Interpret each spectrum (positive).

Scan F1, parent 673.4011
89.060 (11, C4H9O2+), 97.100 (7, C7H13+), 112.039 (4), 125.099 (7), 129.054 (5, C6H9O3+), 133.088 (10), 166.092 (4), 177.113 (29), 213.877 (4), 215.127 (100, C11H19O4+), 216.131 (11), 259.153 (21, C13H23O5+), 303.180 (28, C15H27O6+), 304.187 (5), 347.207 (15), 435.268 (11), 479.247 (4), 479.279 (5), 629.380 (4), 655.391 (25, C31H59O14+), 656.394 (10), 673.410 (17)
ID: C31H61O15+; most likely C31H60O15 as [M+H]+. No structure assigned. Retention 242 s.
Ranked candidates for C31H60O15 [M+H]+: O=C(O)CCCCCCCC(=O)OCCOCCOCCOCCOCCOCCOCCOCCOCCOCCOCCO (in silico) (0.22); none of these (0.78)

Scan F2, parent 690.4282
89.059 (7, C4H9O2+), 133.086 (12, C6H13O3+), 155.070 (2), 177.109 (2), 197.118 (3), 215.079 (2), 215.127 (59, C11H19O4+), 216.130 (10), 241.147 (2), 259.153 (8, C13H23O5+), 285.175 (3), 303.181 (11, C15H27O6+), 347.206 (3, C17H31O7+), 655.383 (6, C31H59O14+), 656.382 (3, C30H58NO14+), 673.399 (10, C31H61O15+), 674.399 (5), 675.395 (2), 690.425 (100, precursor)
ID: C31H64NO15+; most likely C31H60O15 as [M+NH4]+. No structure assigned. Retention 242 s.
Ranked candidates for C31H60O15 [M+NH4]+: O=C(O)CCCCCCCC(=O)OCCOCCOCCOCCOCCOCCOCCOCCOCCOCCOCCO (in silico) (0.19); none of these (0.81)

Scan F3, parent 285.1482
105.067 (4), 107.049 (100, C7H7O+), 107.085 (5, C8H11+), 108.052 (9), 109.068 (3), 121.065 (17), 133.065 (49, C9H9O+), 134.067 (6), 135.078 (4), 144.057 (4), 145.064 (7, C10H9O+), 147.080 (48, C10H11O+), 159.079 (30, C11H11O+), 160.083 (6), 173.097 (11), 226.070 (5), 249.039 (5), 267.138 (41, C18H19O2+), 268.141 (23)
ID: The ion is C18H21O3+. Retention 214 s.

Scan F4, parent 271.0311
92.049 (13, C6H6N+ (piece *c1ccc(N)cc1)), 108.044 (17, C6H6NO+), 156.011 (100, C6H6NO2S+ (piece *S(=O)(=O)c1ccc(N)cc1)), 157.014 (7), 271.031 (53, precursor)
ID: [M+H]+ of sulfamethizole (C9H10N4O2S2); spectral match. Cc1nnc(NS(=O)(=O)c2ccc(N)cc2)s1. Retention 157 s.

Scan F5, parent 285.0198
92.049 (13, C6H6N+), 108.044 (25, C6H6NO+), 110.059 (5, C6H8NO+), 130.016 (3, C4H5ClN3+), 156.010 (100, C6H6NO2S+), 157.011 (5), 285.021 (47, precursor)
ID: C10H9ClN4O2S, seen as [M+H]+. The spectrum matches Sulfachloropyridazine, Nc1ccc(S(=O)(=O)Nc2ccc(Cl)nn2)cc1 (MSI level 2). Ambiguous: Sulfaclozine (Nc1ccc(S(=O)(=O)Nc2cncc(Cl)n2)cc1) fits too. Retention 173 s.

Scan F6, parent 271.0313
92.049 (10, C6H6N+ (piece *c1ccc(N)cc1)), 108.044 (18, C6H6NO+), 116.027 (3, C3H6N3S+), 156.011 (100, C6H6NO2S+ (piece *S(=O)(=O)c1ccc(N)cc1)), 157.013 (8), 271.031 (53, precursor)
ID: Putatively sulfamethizole (C9H10N4O2S2, [M+H]+): Cc1nnc(NS(=O)(=O)c2ccc(N)cc2)s1. Retention 159 s.

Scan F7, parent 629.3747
89.060 (7, C4H9O2+), 133.084 (11), 166.087 (5), 174.068 (4), 177.111 (8, C8H17O4+), 197.116 (12, C11H17O3+), 215.128 (100, C11H19O4+), 216.132 (20), 241.144 (7, C13H21O4+), 252.160 (4), 259.154 (17, C13H23O5+), 273.163 (4), 291.171 (8), 303.177 (7, C15H27O6+), 347.207 (25, C17H31O7+), 391.222 (4), 549.317 (4), 608.312 (4), 611.366 (24), 612.372 (9), 626.340 (4), 629.383 (18)
ID: C29H57O14+; most likely C29H56O14 as [M+H]+. No structure assigned. Retention 240 s.
Ranked candidates for C29H56O14 [M+H]+: O=C(O)CCCCCCCC(=O)OCCOCCOCCOCCOCCOCCOCCOCCOCCOCCO (in silico) (0.20); none of these (0.80)

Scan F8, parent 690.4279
89.058 (8, C4H9O2+), 125.098 (2), 133.086 (10, C6H13O3+), 171.106 (2), 215.128 (64, C11H19O4+), 216.133 (8), 221.137 (2), 259.152 (9, C13H23O5+), 285.170 (3, C15H25O5+), 303.177 (9), 304.185 (3), 347.207 (5, C17H31O7+), 655.393 (10), 656.391 (4), 673.400 (13, C31H61O15+), 674.402 (6), 690.428 (100, precursor)
ID: C31H64NO15+; most likely C31H60O15 as [M+NH4]+. No structure assigned. Retention 242 s.
Ranked candidates for C31H60O15 [M+NH4]+: O=C(O)CCCCCCCC(=O)OCCOCCOCCOCCOCCOCCOCCOCCOCCOCCOCCO (in silico) (0.19); none of these (0.81)

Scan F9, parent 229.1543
84.080 (4, C5H10N+), 86.096 (57, C5H12N+), 87.099 (6), 114.970 (5), 116.070 (80, C5H10NO2+), 128.953 (3), 129.949 (4), 132.105 (11), 137.058 (4), 163.935 (4), 171.047 (5), 181.943 (5), 183.033 (5), 183.933 (3), 185.167 (11), 186.958 (4), 187.954 (4), 201.057 (4), 211.106 (8), 212.996 (5), 223.068 (4), 229.153 (100, precursor)
ID: C11H21N2O3+; most likely C11H20N2O3 as [M+H]+. No structure assigned. Class: Carboxylic acids and derivatives. Retention 117 s.
Ranked candidates for C11H20N2O3 [M+H]+: H-Ile-Pro-OH, CCC(C)C(N)C(=O)N1CCCC1C(=O)O (0.15); Leucylproline, CC(C)CC(N)C(=O)N1CCCC1C(=O)O (0.11); none of these (0.74)

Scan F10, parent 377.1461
133.086 (4), 145.078 (1), 172.088 (11, C12H12O+•), 173.092 (3), 185.096 (2), 190.096 (1), 198.064 (2), 200.081 (4, C11H10N3O+), 201.099 (1), 216.077 (5), 243.060 (2), 243.087 (41, C12H11N4O2+), 244.091 (5), 338.100 (1), 341.096 (1), 359.127 (6), 375.201 (1), 375.230 (3), 377.145 (100, precursor)
ID: Formula C17H20N4O6, ion [M+H]+. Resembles Riboflavin (Cc1cc2nc3c(=O)[nH]c(=O)nc-3n(CC(O)C(O)C(O)CO)c2cc1C) but not peak for peak; possibly an isomer. Retention 156 s.

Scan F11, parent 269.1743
95.084 (6, C7H11+), 109.100 (7, C8H13+), 123.115 (4), 131.084 (6, C10H11+), 133.101 (5, C10H13+), 135.079 (4, C9H11O+), 149.096 (5), 151.115 (4), 173.132 (10, C13H17+), 187.147 (6, C14H19+), 191.142 (6, C13H19O+), 193.121 (10, C12H17O2+), 195.137 (4), 197.134 (3), 205.162 (7), 207.141 (4), 215.142 (5, C15H19O+), 221.154 (3), 223.165 (4), 233.151 (24, C15H21O2+), 251.165 (22, C15H23O3+), 269.175 (100, precursor)
ID: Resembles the [M+H]+ spectrum of 14-Hydroxy-Parthenolide (C=C1C(=O)OC2C1CCC(CO)=CCCC1(C)OC21, m/z 265.1434); the precursor differs by +H4. Formula C15H24O4, [M+H]+. The scaffold is a hypothesis. Retention 154 s.

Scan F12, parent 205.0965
115.056 (5), 118.067 (6), 144.081 (13, C10H10N+), 146.059 (19, C9H8NO+), 147.069 (13), 159.090 (23, C10H11N2+), 170.057 (7), 175.903 (6), 187.152 (7), 188.069 (100, C11H10NO2+), 189.070 (5), 205.093 (25)
ID: Tryptophan, C11H12N2O2, [M+H]+, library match (level 2). SMILES NC(Cc1c[nH]c2ccccc12)C(=O)O Ambiguous: O=C(O)CNCc1c[nH]c2ccccc12 fits too. Retention 108 s.

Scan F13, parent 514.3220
89.058 (9), 125.096 (5, C8H13O+), 133.085 (16, C6H13O3+), 197.116 (9, C11H17O3+), 210.117 (7), 215.128 (100, C11H19O4+), 216.130 (15), 232.142 (3), 259.154 (5, C13H23O5+), 303.182 (9), 479.284 (19, C23H43O10+), 497.296 (17, C23H45O11+), 498.300 (11), 511.612 (5), 511.976 (4), 514.325 (19, precursor)
ID: C23H48NO11+; most likely C23H44O11 as [M+NH4]+. No structure assigned. Retention 231 s.
Ranked candidates for C23H44O11 [M+NH4]+: O=C(O)CCCCCCCC(=O)OCCOCCOCCOCCOCCOCCOCCO (in silico) (0.20); none of these (0.80)

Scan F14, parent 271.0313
92.049 (10, C6H6N+ (piece *c1ccc(N)cc1)), 108.044 (10, C6H6NO+), 116.028 (3, C3H6N3S+), 156.011 (100, C6H6NO2S+ (piece *S(=O)(=O)c1ccc(N)cc1)), 157.014 (7), 271.031 (52, precursor)
ID: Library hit: sulfamethizole; C9H10N4O2S2; [M+H]+; c1cc(N)ccc1S(=O)(=O)Nc1nnc(C)s1. Retention 158 s.

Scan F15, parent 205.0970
118.064 (8, C8H8N+), 143.073 (4), 144.081 (8, C10H10N+), 146.060 (32, C9H8NO+), 159.087 (5), 188.070 (100, C11H10NO2+), 189.076 (10), 205.099 (13)
ID: The ion is C11H13N2O2+. Retention 110 s.

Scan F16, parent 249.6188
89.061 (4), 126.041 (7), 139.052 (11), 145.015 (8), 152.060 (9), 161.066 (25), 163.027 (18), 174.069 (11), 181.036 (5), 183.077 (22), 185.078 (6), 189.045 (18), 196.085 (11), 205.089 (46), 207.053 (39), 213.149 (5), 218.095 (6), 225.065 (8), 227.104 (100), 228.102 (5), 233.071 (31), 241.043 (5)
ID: No confident match or formula. Retention 170 s.

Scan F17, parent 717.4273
89.058 (14, C4H9O2+), 90.068 (6), 133.088 (19), 171.119 (5), 177.109 (5), 215.128 (100, C11H19O4+), 215.938 (5), 216.130 (15), 219.081 (5), 221.118 (5), 259.152 (9, C13H23O5+), 303.179 (28, C15H27O6+), 347.201 (17, C24H27O2+), 391.243 (8), 435.259 (8, C21H39O9+), 523.307 (9, C25H47O11+), 614.669 (5), 699.412 (11, C33H63O15+), 700.424 (8), 700.494 (5), 701.419 (5), 717.430 (29, precursor)
ID: C33H65O16+; most likely C33H64O16 as [M+H]+. No structure assigned. Retention 244 s.
Ranked candidates for C33H64O16 [M+H]+: O=C(O)CCCCCCCC(=O)OCCOCCOCCOCCOCCOCCOCCOCCOCCOCCOCCOCCO (in silico) (0.21); none of these (0.79)

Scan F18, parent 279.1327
85.030 (4), 87.054 (4), 116.070 (72, C5H10NO2+), 117.077 (8), 136.075 (100, C8H10NO+), 137.079 (8), 177.102 (4), 200.074 (4), 202.042 (5), 214.917 (3), 221.097 (5), 233.125 (3), 234.125 (4), 238.042 (4), 246.072 (4), 248.134 (5), 259.117 (3), 260.101 (5), 262.107 (11, C14H16NO4+), 263.125 (5), 277.123 (6), 279.132 (59, precursor)
ID: Level 3: C14H18N2O4 | [M+H]+ | tyrosyl-proline or isomer | NC(Cc1ccc(O)cc1)C(=O)N1CCCC1C(=O)O. Retention 112 s.

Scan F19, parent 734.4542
89.057 (6), 131.071 (2), 133.086 (8, C6H13O3+), 177.110 (3), 215.128 (71, C14H17NO+•), 216.130 (14), 217.132 (3), 259.153 (11, C13H23O5+), 302.189 (3), 303.180 (9, C15H27O6+), 347.212 (6), 641.592 (2), 699.426 (6), 700.412 (3), 717.424 (13, C33H65O16+), 719.427 (2), 734.452 (100, precursor)
ID: The ion is C33H68NO16+. Retention 244 s.

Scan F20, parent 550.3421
87.044 (7, C4H7O2+), 89.059 (85, C4H9O2+), 90.063 (6), 131.070 (4), 133.085 (100, C6H13O3+), 134.089 (10), 175.097 (5, C8H15O4+), 177.111 (52, C8H17O4+), 178.116 (7), 221.138 (16, C10H21O5+), 222.141 (3), 265.164 (7, C12H25O6+), 309.188 (4), 327.200 (3), 503.302 (4), 547.333 (68), 548.337 (42), 550.346 (4, precursor)
ID: C23H52NO13+; most likely C23H48O13 as [M+NH4]+. No structure assigned. Retention 178 s.
Ranked candidates for C23H48O13 [M+NH4]+: OCCOCCOCCOCCOCCOCCOCCOCCOCCOCCOCCOCO (in silico) (0.06); OCCOCCOCCOCCOCCOCCOCCOCCOCCOCCOCC(O)CO (in silico) (0.05); none of these (0.89)

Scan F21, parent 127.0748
79.054 (5, C6H7+), 81.070 (43, C6H9+), 82.073 (4), 84.958 (43), 97.990 (3), 99.083 (6), 109.065 (45, C7H9O+), 122.039 (6), 127.074 (100, precursor)
ID: C7H11O2+; most likely C7H10O2 as [M+H]+. No structure assigned. Retention 41 s.
Ranked candidates for C7H10O2 [M+H]+: CC1CC(C)C(=O)C1=O (0.30); 1-Cyclohexene-1-carboxylic acid, O=C(O)C1=CCCCC1 (0.11); 3,4-Dimethyl-1,2-cyclopentanedione, CC1CC(=O)C(=O)C1C (0.05); 3-Methyl-1,2-cyclohexanedione, CC1CCCC(=O)C1=O (0.05); 3,3-dimethylcyclopentane-1,2-dione, CC1(C)CCC(=O)C1=O (0.03); none of these (0.46)

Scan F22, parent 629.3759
89.061 (14), 133.086 (6, C6H13O3+), 143.087 (4), 150.096 (4), 171.100 (5, C9H15O3+), 177.113 (3), 197.118 (4), 215.128 (100, C11H19O4+), 216.130 (6), 259.154 (19, C13H23O5+), 303.181 (7), 304.181 (3), 382.917 (3), 391.230 (6, C19H35O8+), 435.255 (5, C21H39O9+), 479.291 (4), 480.288 (4), 543.175 (4), 567.344 (4), 611.360 (23, C29H55O13+), 612.370 (4), 629.373 (12, precursor)
ID: C29H57O14+; most likely C29H56O14 as [M+H]+. No structure assigned. Retention 239 s.
Ranked candidates for C29H56O14 [M+H]+: O=C(O)CCCCCCCC(=O)OCCOCCOCCOCCOCCOCCOCCOCCOCCOCCO (in silico) (0.20); none of these (0.80)

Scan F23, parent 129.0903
83.085 (5, C6H11+), 84.085 (6), 86.016 (5), 91.051 (5), 93.070 (13, C7H9+), 111.079 (21, C7H11O+), 114.974 (9), 129.091 (100, precursor)
ID: The ion is C7H13O2+. Retention 212 s.

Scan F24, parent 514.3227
89.059 (30, C4H9O2+), 124.082 (6), 125.095 (8, C8H13O+), 133.084 (36), 144.077 (11), 153.094 (6), 155.098 (7), 177.113 (7), 199.126 (7), 215.128 (100, C11H19O4+), 216.128 (14), 221.138 (12, C10H21O5+), 254.143 (6), 259.155 (18, C16H21NO2+•), 265.164 (8, C12H25O6+), 303.181 (9), 347.207 (5), 479.281 (31, C23H43O10+), 480.291 (7), 497.294 (28, C23H45O11+), 498.307 (7), 514.317 (31, precursor)
ID: C23H48NO11+; most likely C23H44O11 as [M+NH4]+. No structure assigned. Retention 232 s.
Ranked candidates for C23H44O11 [M+NH4]+: O=C(O)CCCCCCCC(=O)OCCOCCOCCOCCOCCOCCOCCO (in silico) (0.20); none of these (0.80)

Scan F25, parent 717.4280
89.061 (11), 125.096 (7, C8H13O+), 131.071 (5), 133.085 (30, C6H13O3+), 214.801 (5), 215.126 (100, C11H19O4+), 216.130 (13), 241.141 (6, C13H21O4+), 259.153 (24, C13H23O5+), 303.175 (19, C22H23O+), 304.189 (5), 345.170 (5, C20H25O5+), 347.205 (6, C17H31O7+), 435.254 (7, C21H39O9+), 443.199 (6), 480.282 (5), 639.331 (5), 699.411 (18, C33H63O15+), 700.420 (8), 707.875 (6), 713.434 (10), 717.431 (23, precursor)
ID: C33H65O16+; most likely C33H64O16 as [M+H]+. No structure assigned. Retention 244 s.
Ranked candidates for C33H64O16 [M+H]+: O=C(O)CCCCCCCC(=O)OCCOCCOCCOCCOCCOCCOCCOCCOCCOCCOCCOCCO (in silico) (0.21); none of these (0.79)

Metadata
Source: Homo sapiens
Acquired on: maXis
Study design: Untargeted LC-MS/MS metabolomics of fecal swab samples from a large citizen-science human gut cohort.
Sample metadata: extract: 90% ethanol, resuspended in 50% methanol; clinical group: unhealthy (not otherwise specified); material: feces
Study: AmericanGut3K dataset
Repository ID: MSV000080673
